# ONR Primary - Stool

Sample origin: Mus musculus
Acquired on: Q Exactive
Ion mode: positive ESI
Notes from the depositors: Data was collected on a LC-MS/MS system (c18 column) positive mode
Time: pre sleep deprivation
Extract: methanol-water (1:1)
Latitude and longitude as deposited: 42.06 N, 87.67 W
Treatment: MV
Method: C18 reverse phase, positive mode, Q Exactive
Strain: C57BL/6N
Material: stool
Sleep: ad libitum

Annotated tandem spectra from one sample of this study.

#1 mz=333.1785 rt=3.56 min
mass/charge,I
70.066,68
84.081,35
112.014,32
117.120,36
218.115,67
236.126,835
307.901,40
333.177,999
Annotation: Likely formula C16H26N2O4 ([M+Na]+, ion C16H26N2NaO4+).
Peak formulas, by exact mass: m/z 70.066 C4H8N+; m/z 84.081 C5H10N+; m/z 218.115 C11H17NNaO2+; m/z 236.126 C11H19NNaO3+ loss of C5H7NO; m/z 333.177 precursor

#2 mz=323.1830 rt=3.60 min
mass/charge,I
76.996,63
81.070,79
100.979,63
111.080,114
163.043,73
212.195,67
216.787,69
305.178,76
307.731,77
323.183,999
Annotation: Not annotated.

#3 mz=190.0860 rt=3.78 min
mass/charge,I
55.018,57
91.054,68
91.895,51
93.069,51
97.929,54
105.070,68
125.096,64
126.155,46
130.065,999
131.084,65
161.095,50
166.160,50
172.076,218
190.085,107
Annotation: Likely formula C11H11NO2 ([M+H]+, ion C11H12NO2+).
Peak formulas, by exact mass: m/z 55.018 C3H3O+; m/z 91.054 C7H7+ loss of C4H5NO2; m/z 93.069 C7H9+ loss of C4H3NO2; m/z 105.070 C8H9+ loss of C3H3NO2; m/z 130.065 C9H8N+ loss of C2H4O2; m/z 172.076 C11H10NO+ loss of H2O; m/z 190.085 precursor
Possible structures for C11H11NO2 [M+H]+ (probability): Indole-3-propionic acid, O=C(O)CCc1c[nH]c2ccccc12, p=33%; not listed, p=67%
